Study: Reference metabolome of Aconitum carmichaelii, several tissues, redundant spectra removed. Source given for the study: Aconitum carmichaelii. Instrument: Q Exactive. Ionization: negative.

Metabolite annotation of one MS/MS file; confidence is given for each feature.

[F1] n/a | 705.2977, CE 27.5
59.0138 / 87 [C2H3O2-], 71.0138 / 56 [C3H3O2-], 89.0246 / 120 [C3H5O3-], 91.0190 / 135, 101.0246 / 43 [C4H5O3-], 108.0219 / 130 [C6H4O2-•], 123.0454 / 351 [C7H7O2-], 149.0457 / 83 [C5H9O5-], 149.0975 / 34, 152.0117 / 176 [C7H4O4-•], 167.0351 / 999 [C8H7O4-], 191.0563 / 98 [C7H11O6-], 537.2549 / 218 [C24H41O13- loss of C8H8O4]
Annotation?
Level 4: C32H49O17-.

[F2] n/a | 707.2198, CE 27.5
59.0139 / 151 [C2H3O2-], 71.0139 / 78 [C3H3O2-], 117.0348 / 183 [C8H5O-], 119.0504 / 70 [C8H7O-], 121.0298 / 153 [C7H5O2-], 132.0219 / 106, 134.0375 / 189 [C8H6O2-•], 145.0297 / 500 [C9H5O2-], 160.0167 / 706, 175.0402 / 999 [C10H7O3-], 193.0506 / 201 [C10H9O4-], 307.0824 / 256 [C15H15O7-], 399.1299 / 544 [C18H23O10-], 707.2153 / 496 [C33H39O17- precursor]
Identity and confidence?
Best ion formula, uncertain: C33H39O17-. Likely class: Cinnamic acids and derivatives. Confidence 0.84.

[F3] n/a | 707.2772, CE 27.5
59.0138 / 999 [C2H3O2-], 71.0139 / 487 [C3H3O2-], 85.0296 / 312 [C4H5O2-], 89.0245 / 354 [C3H5O3-], 101.0244 / 299 [C4H5O3-], 113.0245 / 193 [C5H5O3-], 161.1336 / 265 [C12H17-], 187.1129 / 460 [C13H15O-], 205.1237 / 267 [C13H17O2-], 249.1130 / 332 [C14H17O4-], 411.1659 / 206 [C20H27O9-], 453.1766 / 275 [C22H29O10-], 527.2136 / 492 [C25H35O12- loss of C6H12O6], 707.2759 / 480 [C31H47O18- precursor]
Which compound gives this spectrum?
The ion is C31H47O18-. Confidence 0.92.

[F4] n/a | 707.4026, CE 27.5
59.0138 / 999 [C2H3O2-], 61.9883 / 50, 71.0138 / 46 [C3H3O2-], 85.0295 / 41 [C4H5O2-], 101.0243 / 36, 113.0245 / 33, 309.2078 / 45 [C18H29O4-], 605.3691 / 91 [C34H53O9- loss of C4H6O3], 647.3798 / 140 [C36H55O10- loss of C2H4O2], 665.3870 / 31
Which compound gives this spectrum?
The ion is C38H59O12-. Confidence 0.97.

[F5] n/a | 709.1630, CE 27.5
151.0036 / 36, 243.0301 / 129 [C13H7O5-], 255.0299 / 288, 271.0250 / 720, 272.0300 / 43, 299.0202 / 99, 300.0276 / 999 [C15H8O7-•], 301.0330 / 70, 709.1625 / 528 [C31H33O19- precursor]
Best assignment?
C31H33O19-; most likely C31H34O19 as [M-H]-. No structure assigned. Likely class: Flavonoids. Confidence 0.98.

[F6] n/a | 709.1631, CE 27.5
151.0038 / 42, 199.0405 / 33, 243.0300 / 52 [C13H7O5-], 271.0251 / 563, 299.0200 / 999, 300.0267 / 132 [C15H8O7-•], 301.0356 / 122 [C15H9O7-], 462.0808 / 234 [C21H18O12-•], 463.0892 / 34, 547.1096 / 148 [C25H23O14- loss of C6H10O5], 709.1628 / 501 [C31H33O19- precursor]
What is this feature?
C31H33O19-; most likely C31H34O19 as [M-H]-. No structure assigned. Likely class: Flavonoids. Confidence 0.99.

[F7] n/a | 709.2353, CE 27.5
71.0138 / 152 [C3H3O2-], 115.0038 / 106 [C4H3O4-], 121.0297 / 999 [C7H5O2-], 237.0407 / 162 [C11H9O6-], 299.0193 / 42
Best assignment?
Best ion formula, uncertain: C33H41O17-. Confidence 0.78.

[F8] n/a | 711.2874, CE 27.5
59.0138 / 999 [C2H3O2-], 71.0139 / 480 [C3H3O2-], 89.0245 / 535 [C3H5O3-], 101.0245 / 275 [C4H5O3-], 113.0246 / 189 [C5H5O3-], 119.0353 / 202 [C4H7O4-], 119.0501 / 192 [C8H7O-], 161.1337 / 278 [C12H17-], 187.1129 / 659 [C13H15O-], 205.1236 / 287 [C13H17O2-], 299.1138 / 550 [C14H19O7-], 487.2345 / 350 [C27H35O8-], 531.2242 / 621 [C28H35O10- loss of C6H12O6], 711.2853 / 259 [C34H47O16- precursor]
What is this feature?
C34H47O16-; most likely C34H48O16 as [M-H]-. No structure assigned. Confidence 0.97.

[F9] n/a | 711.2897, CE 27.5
59.0138 / 999 [C2H3O2-], 71.0139 / 435 [C3H3O2-], 89.0245 / 430 [C3H5O3-], 101.0245 / 252 [C4H5O3-], 113.0246 / 183 [C5H5O3-], 119.0352 / 192 [C4H7O4-], 119.0502 / 180 [C8H7O-], 161.1337 / 205 [C12H17-], 187.1129 / 532 [C13H15O-], 205.1234 / 219 [C13H17O2-], 299.1137 / 409 [C14H19O7-], 487.2425 / 128, 531.2239 / 833 [C28H35O10- loss of C6H12O6], 711.2825 / 293 [C34H47O16- precursor]
Which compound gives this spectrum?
C34H47O16-; most likely C34H48O16 as [M-H]-. No structure assigned. Confidence 0.95.

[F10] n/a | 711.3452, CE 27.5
59.0139 / 646 [C2H3O2-], 61.9884 / 104, 71.0139 / 459 [C3H3O2-], 73.0295 / 107 [C3H5O2-], 85.0296 / 138 [C4H5O2-], 88.9882 / 163 [C2HO4-], 89.0246 / 355 [C3H5O3-], 99.0090 / 101 [C4H3O3-], 101.0246 / 248 [C4H5O3-], 113.0246 / 161 [C5H5O3-], 119.0354 / 72 [C4H7O4-], 549.2927 / 75 [C26H45O12- loss of C6H10O5], 579.3044 / 102 [C27H47O13- loss of C5H8O4], 711.3458 / 999 [C32H55O17- precursor]
Annotation?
The ion is C32H55O17-. Confidence 0.99.

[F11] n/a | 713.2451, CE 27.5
59.0138 / 204 [C2H3O2-], 71.0138 / 171 [C3H3O2-], 111.0090 / 181 [C5H3O3-], 121.0296 / 195 [C7H5O2-], 132.0220 / 126, 134.0377 / 276 [C8H6O2-•], 160.0168 / 621, 175.0402 / 907 [C10H7O3-], 193.0506 / 196 [C10H9O4-], 312.1011 / 130 [C18H16O5-•], 327.1239 / 346 [C19H19O5-], 337.0930 / 999 [C16H17O8-], 515.2864 / 595, 695.2362 / 387 [C36H39O14- loss of H2O]
Best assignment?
C36H41O15-; most likely C36H42O15 as [M-H]-. No structure assigned. Confidence 0.95.

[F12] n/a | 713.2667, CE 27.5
81.0346 / 187 [C5H5O-], 99.0452 / 135 [C5H7O2-], 122.0375 / 127 [C7H6O2-•], 149.0245 / 594 [C8H5O3-], 150.0323 / 808 [C8H6O3-•], 164.0480 / 162 [C9H8O3-•], 165.0558 / 999 [C9H9O3-], 195.0663 / 776 [C10H11O4-], 255.0300 / 137, 283.0248 / 262, 293.1395 / 159 [C16H21O5-], 359.1501 / 183 [C20H23O6-], 441.1918 / 762 [C25H29O7-], 677.1725 / 158
Identity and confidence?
The ion is C33H45O17-. Confidence 0.93.

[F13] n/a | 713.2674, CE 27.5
111.0089 / 64 [C5H3O3-], 121.0297 / 56 [C7H5O2-], 122.0377 / 118 [C7H6O2-•], 149.0246 / 140 [C8H5O3-], 150.0324 / 792 [C8H6O3-•], 164.0482 / 34, 165.0558 / 873 [C9H9O3-], 180.0429 / 51, 195.0664 / 999 [C10H11O4-], 293.1394 / 32, 441.1923 / 32
Annotation?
The ion is C33H45O17-. Confidence 0.93.

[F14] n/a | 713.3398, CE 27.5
59.0138 / 999 [C2H3O2-], 61.9883 / 98, 71.0138 / 132 [C3H3O2-], 73.0295 / 66 [C3H5O2-], 85.0296 / 70 [C4H5O2-], 89.0246 / 33, 101.0246 / 124 [C4H5O3-], 113.0246 / 76 [C5H5O3-], 161.0457 / 48 [C6H9O5-], 609.3282 / 467 [C32H49O11- loss of C3H4O4], 610.3298 / 34, 627.3386 / 60 [C32H51O12- loss of C3H2O3], 635.3817 / 32, 669.3506 / 89 [C34H53O13- loss of CO2]
Annotation?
C35H53O15-; most likely C35H54O15 as [M-H]-. No structure assigned. Confidence 0.97.

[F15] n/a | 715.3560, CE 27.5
59.0139 / 999 [C2H3O2-], 61.9883 / 369, 71.0139 / 426 [C3H3O2-], 85.0295 / 151 [C4H5O2-], 89.0245 / 242 [C3H5O3-], 101.0244 / 173 [C4H5O3-], 111.0088 / 96 [C5H3O3-], 113.0247 / 189 [C5H5O3-], 119.0348 / 86 [C4H7O4-], 171.1030 / 215 [C9H15O3-], 209.1185 / 131 [C12H17O3-], 611.3433 / 559 [C32H51O11- loss of C3H4O4], 629.3553 / 500 [C32H53O12- loss of C3H2O3], 671.3727 / 124
Which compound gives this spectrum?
The ion is C35H55O15-. Confidence 0.99.

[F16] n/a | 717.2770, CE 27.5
59.0138 / 999 [C2H3O2-], 71.0139 / 530 [C3H3O2-], 89.0245 / 716 [C3H5O3-], 101.0245 / 343 [C4H5O3-], 113.0246 / 213 [C5H5O3-], 119.0351 / 333 [C4H7O4-], 149.0247 / 151 [C8H5O3-], 150.0323 / 241 [C8H6O3-•], 165.0558 / 193 [C9H9O3-], 179.0560 / 149 [C6H11O6-], 195.0666 / 119 [C10H11O4-], 311.0923 / 109 [C18H15O5-], 341.1396 / 145 [C20H21O5-], 489.1917 / 249 [C29H29O7-]
Which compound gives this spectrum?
C36H45O15-; most likely C36H46O15 as [M-H]-. No structure assigned. Confidence 0.97.

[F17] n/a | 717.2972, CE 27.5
59.0139 / 97 [C2H3O2-], 61.9883 / 54, 67.0190 / 98 [C4H3O-], 85.0296 / 109 [C4H5O2-], 111.0089 / 999 [C5H3O3-], 129.0196 / 94 [C5H5O4-], 171.1029 / 53 [C9H15O3-], 209.1183 / 44 [C12H17O3-], 253.0932 / 62 [C9H17O8-], 307.1920 / 128 [C18H27O4-], 325.2027 / 58 [C18H29O5-], 357.2073 / 44 [C22H29O4-], 543.2819 / 103 [C27H43O11- loss of C6H6O6], 673.3066 / 63 [C32H49O15- loss of CO2]
Identity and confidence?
Best ion formula, uncertain: C33H49O17-. Confidence 0.60.

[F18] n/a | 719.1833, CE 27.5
59.0139 / 39, 183.0454 / 70 [C12H7O2-], 211.0398 / 52 [C13H7O3-], 227.0353 / 85 [C13H7O4-], 255.0301 / 625, 283.0250 / 999, 284.0307 / 100, 285.0407 / 261 [C15H9O6-], 489.1047 / 57 [C23H21O12-], 514.1119 / 458 [C25H22O12-•], 515.1191 / 371 [C25H23O12-], 516.1234 / 36, 687.3238 / 39, 719.1837 / 255 [C33H35O18- precursor]
Which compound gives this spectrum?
C33H35O18-; most likely C33H36O18 as [M-H]-. No structure assigned. Likely class: Flavonoids. Confidence 0.97.

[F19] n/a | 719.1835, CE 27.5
59.0138 / 52 [C2H3O2-], 151.0039 / 32, 183.0453 / 41 [C12H7O2-], 211.0399 / 31, 227.0348 / 37, 255.0300 / 503, 283.0249 / 999, 284.0294 / 80, 285.0406 / 112 [C15H9O6-], 430.0906 / 325 [C21H18O10-•], 431.0958 / 56, 472.1012 / 129 [C23H20O11-•], 473.1073 / 57, 719.1833 / 201 [C33H35O18- precursor]
Annotation?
C33H35O18-; most likely C33H36O18 as [M-H]-. No structure assigned. Likely class: Flavonoids. Confidence 0.98.

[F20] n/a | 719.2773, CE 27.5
59.0137 / 31, 85.0295 / 57 [C4H5O2-], 191.0563 / 999 [C7H11O6-], 337.0934 / 210 [C16H17O8-]
Identity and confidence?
Formula only (level 4): ion C32H47O18-; adduct uncertain.

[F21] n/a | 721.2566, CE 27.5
85.0295 / 69 [C4H5O2-], 93.0347 / 32, 191.0563 / 999 [C7H11O6-], 353.0877 / 166 [C16H17O9-]
Best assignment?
Level 4: C31H45O19-.

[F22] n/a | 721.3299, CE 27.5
59.0139 / 428 [C2H3O2-], 71.0139 / 242 [C3H3O2-], 89.0246 / 217 [C3H5O3-], 101.0245 / 180 [C4H5O3-], 153.0923 / 109 [C9H13O2-], 197.1183 / 170 [C11H17O3-], 209.1185 / 988 [C12H17O3-], 287.1656 / 148 [C18H23O3-], 305.1760 / 999 [C18H25O4-], 323.1870 / 302 [C18H27O5-], 397.1346 / 269 [C15H25O12-], 415.1460 / 223 [C15H27O13-], 703.3187 / 623 [C33H51O16- loss of H2O], 721.3246 / 129 [C33H53O17- precursor]
Identity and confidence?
The ion is C33H53O17-. Confidence 0.98.

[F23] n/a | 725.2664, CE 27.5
59.0138 / 70 [C2H3O2-], 61.9883 / 44, 71.0139 / 33, 137.0248 / 48 [C7H5O3-], 151.0038 / 88, 166.0273 / 360 [C8H6O4-•], 181.0508 / 588 [C9H9O4-], 387.1086 / 80 [C20H19O8-], 402.1314 / 72, 417.1557 / 999 [C22H25O8-], 418.1595 / 62
Annotation?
C34H45O17-; most likely C34H46O17 as [M-H]-. No structure assigned. Likely class: Lignan glycosides. Confidence 0.92.

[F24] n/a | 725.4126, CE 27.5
59.0138 / 928 [C2H3O2-], 61.9884 / 185, 71.0138 / 570 [C3H3O2-], 73.0295 / 231 [C3H5O2-], 83.0138 / 159 [C4H3O2-], 85.0295 / 286 [C4H5O2-], 101.0245 / 758 [C4H5O3-], 113.0248 / 239 [C5H5O3-], 161.0457 / 197 [C6H9O5-], 209.1181 / 123 [C12H17O3-], 503.3381 / 999 [C30H47O6-], 504.3437 / 152, 665.3915 / 910 [C36H57O11- loss of C2H4O2], 666.3923 / 131
What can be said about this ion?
The ion is C38H61O13-. Confidence 1.00.

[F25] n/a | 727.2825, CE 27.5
59.0138 / 622 [C2H3O2-], 61.9884 / 103, 71.0139 / 277 [C3H3O2-], 85.0296 / 76 [C4H5O2-], 89.0245 / 256 [C3H5O3-], 101.0246 / 198 [C4H5O3-], 113.0246 / 115 [C5H5O3-], 119.0353 / 148 [C4H7O4-], 135.0453 / 519 [C8H7O2-], 193.0507 / 149 [C10H9O4-], 315.1087 / 999 [C14H19O8-], 503.2285 / 105 [C27H35O9-], 547.2191 / 446 [C28H35O11- loss of C6H12O6], 727.2834 / 208 [C34H47O17- precursor]
What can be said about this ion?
The ion is C34H47O17-. Confidence 0.93.

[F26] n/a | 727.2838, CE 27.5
59.0138 / 664 [C2H3O2-], 61.9884 / 168, 71.0139 / 308 [C3H3O2-], 85.0296 / 67 [C4H5O2-], 89.0245 / 302 [C3H5O3-], 101.0246 / 195 [C4H5O3-], 113.0247 / 136 [C5H5O3-], 119.0351 / 125 [C4H7O4-], 121.0297 / 246 [C7H5O2-], 135.0454 / 577 [C8H7O2-], 315.1088 / 999 [C14H19O8-], 503.2281 / 86 [C27H35O9-], 547.2191 / 424 [C28H35O11- loss of C6H12O6], 727.2828 / 236 [C34H47O17- precursor]
What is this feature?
The ion is C34H47O17-. Confidence 0.93.

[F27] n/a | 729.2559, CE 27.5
61.9884 / 156, 132.0216 / 144, 133.0299 / 128 [C8H5O2-], 134.0375 / 999 [C8H6O2-•], 135.0458 / 157 [C8H7O2-], 149.0610 / 212 [C9H9O2-], 160.0167 / 433, 175.0402 / 584 [C10H7O3-], 178.0273 / 361 [C9H6O4-•], 179.0355 / 179 [C9H7O4-], 193.0507 / 799 [C10H9O4-], 357.1358 / 168 [C20H21O6-], 503.1715 / 123 [C29H27O8-], 729.2577 / 410 [C40H41O13- precursor]
Best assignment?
The ion is C40H41O13-. Confidence 1.00.

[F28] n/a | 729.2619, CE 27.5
59.0139 / 488 [C2H3O2-], 71.0139 / 332 [C3H3O2-], 89.0245 / 360 [C3H5O3-], 101.0245 / 175 [C4H5O3-], 113.0246 / 157 [C5H5O3-], 121.0297 / 138 [C7H5O2-], 149.0246 / 316 [C8H5O3-], 150.0324 / 840 [C8H6O3-•], 165.0558 / 873 [C9H9O3-], 179.0562 / 196 [C6H11O6-], 195.0664 / 503 [C10H11O4-], 357.1346 / 629 [C20H21O6-], 405.1556 / 168 [C21H25O8-], 567.2089 / 999 [C27H35O13- loss of C6H10O5]
Which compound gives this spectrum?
C33H45O18-; most likely C33H46O18 as [M-H]-. No structure assigned. Confidence 1.00.

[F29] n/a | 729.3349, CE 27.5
319.2287 / 35, 481.2812 / 999 [C26H41O8-], 482.2849 / 65, 523.2904 / 42 [C28H43O9-]
What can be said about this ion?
C35H53O16-; most likely C35H54O16 as [M-H]-. No structure assigned. Confidence 0.95.

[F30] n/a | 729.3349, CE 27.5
319.2287 / 35, 481.2812 / 999 [C26H41O8-], 482.2849 / 65, 523.2904 / 42 [C28H43O9-]
What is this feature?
C35H53O16-; most likely C35H54O16 as [M-H]-. No structure assigned. Confidence 0.95.

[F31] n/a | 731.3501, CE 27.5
59.0138 / 999 [C2H3O2-], 61.9883 / 183, 71.0138 / 428 [C3H3O2-], 73.0295 / 89 [C3H5O2-], 85.0295 / 168 [C4H5O2-], 89.0246 / 277 [C3H5O3-], 101.0245 / 281 [C4H5O3-], 113.0246 / 249 [C5H5O3-], 119.0351 / 106 [C4H7O4-], 627.3387 / 856 [C32H51O12- loss of C3H4O4], 628.3416 / 74, 645.3495 / 468 [C32H53O13- loss of C3H2O3], 651.3841 / 151, 687.3595 / 211 [C34H55O14- loss of CO2]
Which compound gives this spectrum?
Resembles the [M-H]- spectrum of a known compound (C=C1C(OC2OC(CO)C(O)C(O)C2O)CC2C(C)(C)C(O)CCC2(C)C1CCC(C)=CCOC(=O)CC(=O)O, m/z 569.2967); the precursor differs by +C6H10O5. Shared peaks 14, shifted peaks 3. Formula C35H56O16, [M-H]-. Reads as a hexose added (glycoside). The scaffold is a hypothesis.

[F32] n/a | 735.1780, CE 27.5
183.0454 / 51 [C12H7O2-], 211.0403 / 34, 227.0353 / 42 [C13H7O4-], 255.0300 / 496, 283.0249 / 999, 284.0302 / 64, 285.0408 / 109 [C15H9O6-], 446.0855 / 462 [C21H18O11-•], 447.0903 / 33, 573.1252 / 116 [C27H25O14- loss of C6H10O5], 735.1777 / 204 [C33H35O19- precursor]
Identity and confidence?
C33H35O19-; most likely C33H36O19 as [M-H]-. No structure assigned. Likely class: Flavonoids. Confidence 0.98.

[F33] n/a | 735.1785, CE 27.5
183.0451 / 53 [C12H7O2-], 227.0352 / 46 [C13H7O4-], 255.0300 / 539, 283.0250 / 999, 284.0309 / 66, 285.0407 / 115 [C15H9O6-], 446.0854 / 462 [C21H18O11-•], 573.1246 / 121 [C27H25O14- loss of C6H10O5], 735.1779 / 272 [C33H35O19- precursor]
Identity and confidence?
C33H35O19-; most likely C33H36O19 as [M-H]-. No structure assigned. Likely class: Flavonoids. Confidence 0.98.
